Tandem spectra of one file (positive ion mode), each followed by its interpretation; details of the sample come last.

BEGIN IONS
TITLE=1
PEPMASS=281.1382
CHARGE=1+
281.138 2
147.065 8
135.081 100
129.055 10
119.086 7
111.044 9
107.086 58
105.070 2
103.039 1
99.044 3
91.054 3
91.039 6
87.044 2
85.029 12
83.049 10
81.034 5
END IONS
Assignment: The ion is C15H21O5+. Observed at 4.8 min.
Structure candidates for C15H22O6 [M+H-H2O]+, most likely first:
Cc1ccc(C2OC(CO)C(O)C(C(O)CO)O2)cc1C: 9%
Cc1ccc(C2OCC(O)C(C(O)C(O)CO)O2)c(C)c1: 5%
something else: 86%
Fragment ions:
m/z 281.138 C15H21O5+ precursor
m/z 147.065 C6H11O4+
m/z 135.081 C9H11O+
m/z 129.055 C6H9O3+
m/z 119.086 C9H11+
m/z 111.044 C6H7O2+
m/z 107.086 C8H11+
m/z 91.039 C3H7O3+
m/z 85.029 C4H5O2+
m/z 83.049 C5H7O+
m/z 81.034 C5H5O+

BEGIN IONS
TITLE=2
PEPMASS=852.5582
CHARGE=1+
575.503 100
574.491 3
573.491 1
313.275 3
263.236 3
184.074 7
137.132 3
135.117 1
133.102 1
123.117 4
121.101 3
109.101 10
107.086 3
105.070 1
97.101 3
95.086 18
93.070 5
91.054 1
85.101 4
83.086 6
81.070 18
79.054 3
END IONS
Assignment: phosphatidylinositol; PI 34:2; C43H79O13P; [M+NH4]+. Observed at 5.3 min.
Fragment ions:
m/z 575.503 C37H67O4+
m/z 109.101 C8H13+
m/z 95.086 C7H11+
m/z 93.070 C7H9+
m/z 85.101 C6H13+
m/z 83.086 C6H11+
m/z 81.070 C6H9+

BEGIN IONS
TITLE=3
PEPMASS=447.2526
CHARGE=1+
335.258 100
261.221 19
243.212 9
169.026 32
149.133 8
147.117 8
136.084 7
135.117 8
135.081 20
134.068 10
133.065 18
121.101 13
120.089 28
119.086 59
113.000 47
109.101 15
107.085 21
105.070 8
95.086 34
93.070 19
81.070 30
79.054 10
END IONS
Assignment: Likely formula C22H39O7P ([M+H]+, ion C22H40O7P+). Class: Glycerophospholipids. Observed at 5.0 min.
Structure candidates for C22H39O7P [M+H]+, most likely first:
CCC=CCC=CCC=CCCCCCCCC(=O)OCC(O)COP(=O)(O)OC (in silico): 11%
CCC=CCC=CCC=CCCCCCCCC(=O)OC(CO)COP(=O)(O)OC (in silico): 4%
something else: 85%
Fragment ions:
m/z 335.258 C21H35O3+
m/z 261.221 C18H29O+
m/z 243.212 C18H27+
m/z 169.026 C4H10O5P+
m/z 149.133 C11H17+
m/z 147.117 C11H15+
m/z 135.117 C10H15+
m/z 135.081 C9H11O+
m/z 133.065 C9H9O+
m/z 121.101 C9H13+
m/z 119.086 C9H11+
m/z 113.000 CH6O4P+
m/z 109.101 C8H13+
m/z 107.085 C8H11+
m/z 105.070 C8H9+
m/z 95.086 C7H11+
m/z 93.070 C7H9+
m/z 81.070 C6H9+
m/z 79.054 C6H7+

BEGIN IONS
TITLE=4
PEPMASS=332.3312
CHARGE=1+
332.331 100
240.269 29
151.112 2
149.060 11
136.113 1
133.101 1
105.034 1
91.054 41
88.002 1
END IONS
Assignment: The ion is C23H42N+. Class: Benzene and substituted derivatives. Observed at 5.0 min.
Fragment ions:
m/z 332.331 C23H42N+ precursor
m/z 240.269 C16H34N+
m/z 91.054 C7H7+

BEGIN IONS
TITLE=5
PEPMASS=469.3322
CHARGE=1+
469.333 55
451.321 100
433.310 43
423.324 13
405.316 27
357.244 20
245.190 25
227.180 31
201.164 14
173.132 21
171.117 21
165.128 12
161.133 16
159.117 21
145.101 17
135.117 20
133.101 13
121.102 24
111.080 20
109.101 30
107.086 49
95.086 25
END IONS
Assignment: The ion is C30H45O4+. Observed at 4.9 min.
Fragment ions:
m/z 469.333 C30H45O4+ precursor
m/z 451.321 C30H43O3+
m/z 433.310 C30H41O2+
m/z 405.316 C29H41O+
m/z 357.244 C23H33O3+
m/z 245.190 C17H25O+
m/z 227.180 C17H23+
m/z 201.164 C15H21+
m/z 173.132 C13H17+
m/z 171.117 C13H15+
m/z 165.128 C11H17O+
m/z 161.133 C12H17+
m/z 159.117 C12H15+
m/z 145.101 C11H13+
m/z 135.117 C10H15+
m/z 133.101 C10H13+
m/z 121.102 C9H13+
m/z 111.080 C7H11O+
m/z 109.101 C8H13+
m/z 107.086 C8H11+
m/z 95.086 C7H11+

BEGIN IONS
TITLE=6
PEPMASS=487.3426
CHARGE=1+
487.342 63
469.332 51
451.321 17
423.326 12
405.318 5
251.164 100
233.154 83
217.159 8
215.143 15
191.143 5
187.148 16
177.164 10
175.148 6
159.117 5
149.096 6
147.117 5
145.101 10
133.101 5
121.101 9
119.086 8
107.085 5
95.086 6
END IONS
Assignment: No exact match. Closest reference: a known compound, CC(=CCCC(CO)C1CCC2(C)C3=C(CCC12C)C1(C)CCC(=O)C(C)(C)C1CC3)C(=O)O ([M+H]+ 471.3469), shifted by +15.9949 (+O). Ion C30H47O5+, neutral C30H46O5. The scaffold is a hypothesis. Observed at 5.3 min.
Fragment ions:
m/z 487.342 C30H47O5+ precursor
m/z 469.332 C30H45O4+
m/z 451.321 C30H43O3+
m/z 423.326 C29H43O2+
m/z 251.164 C15H23O3+
m/z 233.154 C15H21O2+
m/z 217.159 C15H21O+
m/z 215.143 C15H19O+
m/z 191.143 C13H19O+
m/z 187.148 C14H19+
m/z 175.148 C13H19+
m/z 159.117 C12H15+
m/z 149.096 C10H13O+
m/z 147.117 C11H15+
m/z 145.101 C11H13+
m/z 133.101 C10H13+
m/z 121.101 C9H13+
m/z 119.086 C9H11+
m/z 107.085 C8H11+
m/z 95.086 C7H11+

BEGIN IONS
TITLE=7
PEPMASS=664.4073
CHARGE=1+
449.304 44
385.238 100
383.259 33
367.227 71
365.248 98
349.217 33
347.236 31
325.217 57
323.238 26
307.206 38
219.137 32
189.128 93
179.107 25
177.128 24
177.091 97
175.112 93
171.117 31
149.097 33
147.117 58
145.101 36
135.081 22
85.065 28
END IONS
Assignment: Likely formula C36H54O10 ([M+NH4]+, ion C36H58NO10+). Class: Steroids and steroid derivatives. Observed at 4.6 min.
Fragment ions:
m/z 385.238 C24H33O4+
m/z 383.259 C25H35O3+
m/z 367.227 C24H31O3+
m/z 365.248 C25H33O2+
m/z 349.217 C24H29O2+
m/z 347.236 C25H31O+
m/z 325.217 C22H29O2+
m/z 323.238 C23H31O+
m/z 307.206 C22H27O+
m/z 219.137 C14H19O2+
m/z 189.128 C13H17O+
m/z 179.107 C11H15O2+
m/z 177.128 C12H17O+
m/z 177.091 C11H13O2+
m/z 175.112 C12H15O+
m/z 171.117 C13H15+
m/z 149.097 C10H13O+
m/z 147.117 C11H15+
m/z 145.101 C11H13+
m/z 135.081 C9H11O+
m/z 85.065 C5H9O+

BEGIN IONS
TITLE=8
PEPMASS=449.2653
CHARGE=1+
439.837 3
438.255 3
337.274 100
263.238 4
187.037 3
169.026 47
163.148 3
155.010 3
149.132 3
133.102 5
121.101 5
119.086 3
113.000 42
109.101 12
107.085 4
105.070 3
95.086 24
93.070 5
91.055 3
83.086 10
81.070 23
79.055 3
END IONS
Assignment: Likely formula C22H41O7P ([M+H]+, ion C22H42O7P+). Class: Glycerophospholipids. Observed at 5.1 min.
Structure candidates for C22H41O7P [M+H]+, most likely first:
CCCCCC=CCC=CCCCCCCCC(=O)OCC(O)COP(=O)(O)OC: 44%
CCCCCC=CCC=CCCCCCCCC(=O)OC(CO)COP(=O)(O)OC (in silico): 5%
something else: 51%
Fragment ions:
m/z 337.274 C21H37O3+
m/z 169.026 C4H10O5P+
m/z 133.102 C10H13+
m/z 121.101 C9H13+
m/z 113.000 CH6O4P+
m/z 109.101 C8H13+
m/z 95.086 C7H11+
m/z 93.070 C7H9+
m/z 83.086 C6H11+
m/z 81.070 C6H9+

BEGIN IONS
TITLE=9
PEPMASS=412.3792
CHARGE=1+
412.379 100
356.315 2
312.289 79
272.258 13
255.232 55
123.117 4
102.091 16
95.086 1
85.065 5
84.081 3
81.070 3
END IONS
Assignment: Likely formula C25H49NO3 ([M+H]+, ion C25H50NO3+). Class: Fatty Acyls. Observed at 5.3 min.
Structure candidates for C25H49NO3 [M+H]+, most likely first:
CCCCCCCCCCCCCC(=O)OCCN1C(C)(C)CC(O)CC1(C)C (in silico): 18%
something else: 82%
Fragment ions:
m/z 412.379 C25H50NO3+ precursor
m/z 312.289 C19H38NO2+
m/z 272.258 C16H34NO2+
m/z 255.232 C16H31O2+
m/z 123.117 C9H15+
m/z 102.091 C5H12NO+
m/z 85.065 C5H9O+
m/z 84.081 C5H10N+

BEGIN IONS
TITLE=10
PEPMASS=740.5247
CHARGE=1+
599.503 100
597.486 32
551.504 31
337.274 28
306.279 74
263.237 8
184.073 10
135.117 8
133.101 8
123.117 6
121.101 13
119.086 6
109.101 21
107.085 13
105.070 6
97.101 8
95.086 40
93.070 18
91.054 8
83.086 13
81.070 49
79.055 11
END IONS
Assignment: The ion is C41H75NO8P+. Class: Glycerophospholipids. Observed at 5.4 min.
Fragment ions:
m/z 599.503 C39H67O4+
m/z 551.504 C35H67O4+
m/z 337.274 C21H37O3+
m/z 306.279 C20H36NO+
m/z 263.237 C18H31O+
m/z 184.073 C5H15NO4P+
m/z 135.117 C10H15+
m/z 133.101 C10H13+
m/z 123.117 C9H15+
m/z 121.101 C9H13+
m/z 119.086 C9H11+
m/z 109.101 C8H13+
m/z 107.085 C8H11+
m/z 105.070 C8H9+
m/z 97.101 C7H13+
m/z 95.086 C7H11+
m/z 93.070 C7H9+
m/z 91.054 C7H7+
m/z 83.086 C6H11+
m/z 81.070 C6H9+
m/z 79.055 C6H7+

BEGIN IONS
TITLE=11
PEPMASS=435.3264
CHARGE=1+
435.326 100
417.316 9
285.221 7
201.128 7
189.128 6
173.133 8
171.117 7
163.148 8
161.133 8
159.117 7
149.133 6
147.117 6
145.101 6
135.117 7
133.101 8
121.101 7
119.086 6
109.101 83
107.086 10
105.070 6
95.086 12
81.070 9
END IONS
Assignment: The ion is C30H43O2+. Observed at 5.4 min.
Fragment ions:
m/z 435.326 C30H43O2+ precursor
m/z 417.316 C30H41O+
m/z 285.221 C20H29O+
m/z 201.128 C14H17O+
m/z 189.128 C13H17O+
m/z 173.133 C13H17+
m/z 171.117 C13H15+
m/z 163.148 C12H19+
m/z 161.133 C12H17+
m/z 159.117 C12H15+
m/z 149.133 C11H17+
m/z 147.117 C11H15+
m/z 145.101 C11H13+
m/z 135.117 C10H15+
m/z 133.101 C10H13+
m/z 121.101 C9H13+
m/z 119.086 C9H11+
m/z 109.101 C8H13+
m/z 107.086 C8H11+
m/z 105.070 C8H9+
m/z 95.086 C7H11+
m/z 81.070 C6H9+

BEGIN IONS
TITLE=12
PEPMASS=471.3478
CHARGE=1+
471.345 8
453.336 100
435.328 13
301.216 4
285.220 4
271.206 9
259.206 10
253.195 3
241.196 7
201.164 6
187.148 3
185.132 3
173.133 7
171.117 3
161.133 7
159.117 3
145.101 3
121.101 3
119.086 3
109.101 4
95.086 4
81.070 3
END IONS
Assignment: Likely formula C30H46O4 ([M+H]+, ion C30H47O4+). Class: Prenol lipids. Observed at 5.0 min.
Fragment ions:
m/z 471.345 C30H47O4+ precursor
m/z 453.336 C30H45O3+
m/z 435.328 C30H43O2+
m/z 271.206 C19H27O+
m/z 259.206 C18H27O+
m/z 241.196 C18H25+
m/z 201.164 C15H21+
m/z 173.133 C13H17+
m/z 161.133 C12H17+

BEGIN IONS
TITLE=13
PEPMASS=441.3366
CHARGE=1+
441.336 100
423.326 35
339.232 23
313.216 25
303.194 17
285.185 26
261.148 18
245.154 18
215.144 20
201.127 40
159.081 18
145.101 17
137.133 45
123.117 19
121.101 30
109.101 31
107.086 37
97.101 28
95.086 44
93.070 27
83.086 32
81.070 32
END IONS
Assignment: The ion is C29H45O3+. Observed at 5.4 min.
Fragment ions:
m/z 441.336 C29H45O3+ precursor
m/z 423.326 C29H43O2+
m/z 339.232 C23H31O2+
m/z 313.216 C21H29O2+
m/z 303.194 C19H27O3+
m/z 285.185 C19H25O2+
m/z 261.148 C16H21O3+
m/z 245.154 C16H21O2+
m/z 215.144 C15H19O+
m/z 201.127 C14H17O+
m/z 159.081 C11H11O+
m/z 145.101 C11H13+
m/z 137.133 C10H17+
m/z 123.117 C9H15+
m/z 121.101 C9H13+
m/z 109.101 C8H13+
m/z 107.086 C8H11+
m/z 97.101 C7H13+
m/z 95.086 C7H11+
m/z 93.070 C7H9+
m/z 83.086 C6H11+
m/z 81.070 C6H9+

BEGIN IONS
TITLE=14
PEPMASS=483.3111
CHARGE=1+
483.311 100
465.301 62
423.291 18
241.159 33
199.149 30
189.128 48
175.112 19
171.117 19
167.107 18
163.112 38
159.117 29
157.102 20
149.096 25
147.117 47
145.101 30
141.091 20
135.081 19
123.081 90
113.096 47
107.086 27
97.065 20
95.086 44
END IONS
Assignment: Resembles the [M+H-2H2O]+ spectrum of Cucurbitacin D (CC(C)(O)C=CC(=O)C(C)(O)C1C(O)CC2(C)C3CC=C4C(CC(O)C(=O)C4(C)C)C3(C)C(=O)CC12C, m/z 481.2949); the precursor differs by +H2. Ion formula C30H43O5+. Treat the relationship as a lead only. Observed at 4.5 min.
Fragment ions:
m/z 483.311 C30H43O5+ precursor
m/z 465.301 C30H41O4+
m/z 423.291 C28H39O3+
m/z 241.159 C17H21O+
m/z 199.149 C15H19+
m/z 189.128 C13H17O+
m/z 175.112 C12H15O+
m/z 171.117 C13H15+
m/z 167.107 C10H15O2+
m/z 163.112 C11H15O+
m/z 159.117 C12H15+
m/z 157.102 C12H13+
m/z 149.096 C10H13O+
m/z 147.117 C11H15+
m/z 145.101 C11H13+
m/z 141.091 C8H13O2+
m/z 135.081 C9H11O+
m/z 123.081 C8H11O+
m/z 113.096 C7H13O+
m/z 107.086 C8H11+
m/z 97.065 C6H9O+
m/z 95.086 C7H11+

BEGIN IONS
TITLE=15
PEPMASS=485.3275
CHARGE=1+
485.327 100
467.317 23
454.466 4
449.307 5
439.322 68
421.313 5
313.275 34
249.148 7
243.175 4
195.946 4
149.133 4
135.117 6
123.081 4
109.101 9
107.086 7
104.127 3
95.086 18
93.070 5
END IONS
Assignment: The ion is C30H45O5+. Observed at 5.2 min.
Fragment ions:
m/z 485.327 C30H45O5+ precursor
m/z 467.317 C30H43O4+
m/z 449.307 C30H41O3+
m/z 439.322 C29H43O3+
m/z 313.275 C19H37O3+
m/z 249.148 C15H21O3+
m/z 243.175 C17H23O+
m/z 149.133 C11H17+
m/z 135.117 C10H15+
m/z 123.081 C8H11O+
m/z 109.101 C8H13+
m/z 107.086 C8H11+
m/z 95.086 C7H11+
m/z 93.070 C7H9+

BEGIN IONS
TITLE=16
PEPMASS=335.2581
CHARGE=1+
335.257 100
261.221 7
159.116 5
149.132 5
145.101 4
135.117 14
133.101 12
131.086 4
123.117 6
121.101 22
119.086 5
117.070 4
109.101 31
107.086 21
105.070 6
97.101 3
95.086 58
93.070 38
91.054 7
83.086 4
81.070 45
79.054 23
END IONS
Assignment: The ion is C21H35O3+. Observed at 5.0 min.
Fragment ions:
m/z 335.257 C21H35O3+ precursor
m/z 261.221 C18H29O+
m/z 159.116 C12H15+
m/z 149.132 C11H17+
m/z 145.101 C11H13+
m/z 135.117 C10H15+
m/z 133.101 C10H13+
m/z 131.086 C10H11+
m/z 123.117 C9H15+
m/z 121.101 C9H13+
m/z 119.086 C9H11+
m/z 117.070 C9H9+
m/z 109.101 C8H13+
m/z 107.086 C8H11+
m/z 105.070 C8H9+
m/z 97.101 C7H13+
m/z 95.086 C7H11+
m/z 93.070 C7H9+
m/z 91.054 C7H7+
m/z 83.086 C6H11+
m/z 81.070 C6H9+
m/z 79.054 C6H7+

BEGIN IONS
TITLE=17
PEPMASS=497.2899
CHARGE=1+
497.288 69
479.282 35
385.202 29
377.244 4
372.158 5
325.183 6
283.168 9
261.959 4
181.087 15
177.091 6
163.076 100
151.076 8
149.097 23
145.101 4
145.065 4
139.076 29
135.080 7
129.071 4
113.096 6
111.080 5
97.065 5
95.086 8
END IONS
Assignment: The ion is C30H41O6+. Class: Steroids and steroid derivatives. Possibly formed in the source. Observed at 4.6 min.
Fragment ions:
m/z 497.288 C30H41O6+ precursor
m/z 479.282 C30H39O5+
m/z 385.202 C23H29O5+
m/z 283.168 C19H23O2+
m/z 181.087 C10H13O3+
m/z 177.091 C11H13O2+
m/z 163.076 C10H11O2+
m/z 151.076 C9H11O2+
m/z 149.097 C10H13O+
m/z 145.101 C11H13+
m/z 145.065 C10H9O+
m/z 139.076 C8H11O2+
m/z 135.080 C9H11O+
m/z 113.096 C7H13O+
m/z 111.080 C7H11O+
m/z 97.065 C6H9O+
m/z 95.086 C7H11+

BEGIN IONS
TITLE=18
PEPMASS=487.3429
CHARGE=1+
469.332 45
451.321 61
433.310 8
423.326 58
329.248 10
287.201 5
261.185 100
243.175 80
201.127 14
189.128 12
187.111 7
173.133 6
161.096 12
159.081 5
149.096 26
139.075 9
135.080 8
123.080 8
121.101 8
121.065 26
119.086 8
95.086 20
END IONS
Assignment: The ion is C30H47O5+. Observed at 4.6 min.
Fragment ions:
m/z 469.332 C30H45O4+
m/z 451.321 C30H43O3+
m/z 433.310 C30H41O2+
m/z 423.326 C29H43O2+
m/z 329.248 C22H33O2+
m/z 287.201 C19H27O2+
m/z 261.185 C17H25O2+
m/z 243.175 C17H23O+
m/z 201.127 C14H17O+
m/z 189.128 C13H17O+
m/z 187.111 C13H15O+
m/z 173.133 C13H17+
m/z 161.096 C11H13O+
m/z 159.081 C11H11O+
m/z 149.096 C10H13O+
m/z 139.075 C8H11O2+
m/z 135.080 C9H11O+
m/z 123.080 C8H11O+
m/z 121.101 C9H13+
m/z 121.065 C8H9O+
m/z 119.086 C9H11+
m/z 95.086 C7H11+

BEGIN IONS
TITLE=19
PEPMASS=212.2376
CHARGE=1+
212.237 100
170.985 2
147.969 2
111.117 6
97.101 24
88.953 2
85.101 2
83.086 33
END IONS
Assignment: The ion is C14H30N+. Observed at 4.8 min.
Fragment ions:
m/z 212.237 C14H30N+ precursor
m/z 111.117 C8H15+
m/z 97.101 C7H13+
m/z 85.101 C6H13+
m/z 83.086 C6H11+

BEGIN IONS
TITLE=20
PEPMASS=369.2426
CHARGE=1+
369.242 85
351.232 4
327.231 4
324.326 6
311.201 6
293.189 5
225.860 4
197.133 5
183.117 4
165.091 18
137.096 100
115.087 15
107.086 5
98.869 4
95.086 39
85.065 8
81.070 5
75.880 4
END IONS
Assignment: The ion is C24H33O3+. Class: Steroids and steroid derivatives. Possibly formed in the source. Observed at 5.2 min.
Fragment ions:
m/z 369.242 C24H33O3+ precursor
m/z 351.232 C24H31O2+
m/z 327.231 C22H31O2+
m/z 311.201 C21H27O2+
m/z 293.189 C21H25O+
m/z 197.133 C15H17+
m/z 183.117 C14H15+
m/z 165.091 C10H13O2+
m/z 137.096 C9H13O+
m/z 107.086 C8H11+
m/z 95.086 C7H11+
m/z 85.065 C5H9O+
m/z 81.070 C6H9+

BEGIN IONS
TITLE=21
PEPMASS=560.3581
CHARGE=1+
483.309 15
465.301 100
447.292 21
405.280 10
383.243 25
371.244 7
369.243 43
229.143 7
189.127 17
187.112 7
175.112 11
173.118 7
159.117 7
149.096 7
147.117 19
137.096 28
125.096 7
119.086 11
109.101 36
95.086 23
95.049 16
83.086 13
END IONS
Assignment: Likely formula C32H46O7 ([M+NH4]+, ion C32H50NO7+). Class: Steroids and steroid derivatives. Observed at 5.2 min.
Structure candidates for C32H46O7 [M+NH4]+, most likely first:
CC(=O)OC(C)(C)C=CC(=O)C(C)(O)C1C(O)CC2(C)C3CC=C4C(C=C(O)CC4(C)C)C3(C)C(=O)CC12C: 9%
16-deoxycucurbitacin B, CC(=O)OC(C)(C)C=CC(=O)C(C)(O)C1CCC2(C)C3CC=C4C(CC(O)C(=O)C4(C)C)C3(C)C(=O)CC12C: 4%
CC(=O)OC(C)(C)C=CC(=O)C(C)C1C(O)CC2(C)C3CC=C4C(CC(O)C(=O)C4(C)C)C3(C)C(=O)CC12C (in silico): 3%
something else: 84%
Fragment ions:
m/z 483.309 C30H43O5+
m/z 465.301 C30H41O4+
m/z 383.243 C21H35O6+
m/z 371.244 C20H35O6+
m/z 369.243 C24H33O3+
m/z 229.143 C12H21O4+
m/z 189.127 C13H17O+
m/z 187.112 C13H15O+
m/z 175.112 C12H15O+
m/z 173.118 C9H17O3+
m/z 159.117 C12H15+
m/z 149.096 C10H13O+
m/z 147.117 C11H15+
m/z 137.096 C9H13O+
m/z 125.096 C8H13O+
m/z 119.086 C9H11+
m/z 109.101 C8H13+
m/z 95.086 C7H11+
m/z 95.049 C6H7O+
m/z 83.086 C6H11+

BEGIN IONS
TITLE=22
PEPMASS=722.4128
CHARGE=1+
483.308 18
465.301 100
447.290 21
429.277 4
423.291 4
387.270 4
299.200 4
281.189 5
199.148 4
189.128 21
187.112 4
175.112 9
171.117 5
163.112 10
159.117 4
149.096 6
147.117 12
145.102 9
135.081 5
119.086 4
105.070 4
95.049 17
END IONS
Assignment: Likely formula C38H56O12 ([M+NH4]+, ion C38H60NO12+). Class: Steroids and steroid derivatives. Observed at 4.6 min.
Structure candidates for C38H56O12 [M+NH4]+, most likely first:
CC(=O)OC(C)(C)C=CC(=O)C(C)C1C(O)CC2(C)C3CC=C4C(CC(OC5OC(CO)C(O)C(O)C5O)C(=O)C4(C)C)C3(C)C(=O)CC12C (in silico): 14%
CC(=O)OC(C)(C)C=CC(=O)C(C)(O)C1C(O)CC2(C)C3CC=C4C(C=C(OC5OC(CO)C(O)C(O)C5O)C(=O)C4(C)C)C3(C)CCC12C: 4%
something else: 82%
Fragment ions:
m/z 465.301 C30H41O4+
m/z 387.270 C28H35O+
m/z 281.189 C20H25O+
m/z 189.128 C13H17O+
m/z 175.112 C12H15O+
m/z 171.117 C13H15+
m/z 163.112 C11H15O+
m/z 159.117 C12H15+
m/z 149.096 C10H13O+
m/z 147.117 C11H15+
m/z 145.102 C11H13+
m/z 135.081 C9H11O+
m/z 119.086 C9H11+
m/z 105.070 C8H9+
m/z 95.049 C6H7O+

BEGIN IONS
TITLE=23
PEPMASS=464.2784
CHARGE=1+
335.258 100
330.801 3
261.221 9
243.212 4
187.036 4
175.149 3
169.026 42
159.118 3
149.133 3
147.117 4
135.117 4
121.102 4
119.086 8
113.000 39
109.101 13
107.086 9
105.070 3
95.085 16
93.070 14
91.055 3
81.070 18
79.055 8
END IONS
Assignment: Likely formula C22H39O7P ([M+NH4]+, ion C22H43NO7P+). Class: Glycerophospholipids. Observed at 5.0 min.
Structure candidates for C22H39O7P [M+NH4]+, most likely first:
CCC=CCC=CCC=CCCCCCCCC(=O)OCC(O)COP(=O)(O)OC (in silico): 16%
CCC=CCC=CCC=CCCCCCCCC(=O)OC(CO)COP(=O)(O)OC (in silico): 3%
something else: 81%
Fragment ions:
m/z 335.258 C21H35O3+
m/z 261.221 C18H29O+
m/z 169.026 C4H10O5P+
m/z 135.117 C10H15+
m/z 121.102 C9H13+
m/z 119.086 C9H11+
m/z 113.000 CH6O4P+
m/z 109.101 C8H13+
m/z 107.086 C8H11+
m/z 95.085 C7H11+
m/z 93.070 C7H9+
m/z 81.070 C6H9+
m/z 79.055 C6H7+

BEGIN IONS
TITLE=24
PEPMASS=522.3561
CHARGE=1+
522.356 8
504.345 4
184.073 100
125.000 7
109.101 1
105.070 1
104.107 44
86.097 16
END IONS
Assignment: Level 3: LPC 18:1 | C26H52NO7P | [M+H]+. Observed at 5.2 min.
Fragment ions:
m/z 522.356 C26H53NO7P+ precursor
m/z 504.345 C26H51NO6P+
m/z 184.073 C5H15NO4P+
m/z 125.000 C2H6O4P+
m/z 104.107 C5H14NO+
m/z 86.097 C5H12N+

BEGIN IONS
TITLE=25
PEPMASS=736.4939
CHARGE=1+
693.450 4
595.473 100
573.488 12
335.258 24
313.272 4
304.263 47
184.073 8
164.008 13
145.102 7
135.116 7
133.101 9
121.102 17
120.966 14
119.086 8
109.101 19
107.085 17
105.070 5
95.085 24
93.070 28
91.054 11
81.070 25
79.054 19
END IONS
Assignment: The ion is C41H71NO8P+. Class: Glycerophospholipids. Observed at 5.2 min.
Fragment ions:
m/z 595.473 C39H63O4+
m/z 573.488 C37H65O4+
m/z 335.258 C21H35O3+
m/z 313.272 C19H37O3+
m/z 304.263 C20H34NO+
m/z 184.073 C5H15NO4P+
m/z 145.102 C11H13+
m/z 135.116 C10H15+
m/z 133.101 C10H13+
m/z 121.102 C9H13+
m/z 119.086 C9H11+
m/z 109.101 C8H13+
m/z 107.085 C8H11+
m/z 105.070 C8H9+
m/z 95.085 C7H11+
m/z 93.070 C7H9+
m/z 91.054 C7H7+
m/z 81.070 C6H9+
m/z 79.054 C6H7+

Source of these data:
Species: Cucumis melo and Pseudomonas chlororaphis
MS platform: Q Exactive
Preparation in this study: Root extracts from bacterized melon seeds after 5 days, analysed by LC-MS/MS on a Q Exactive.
Sample: material: seed root; strain: 3610; time: 5 days; setting: root position: extremo
Project: Bacterized roots 3
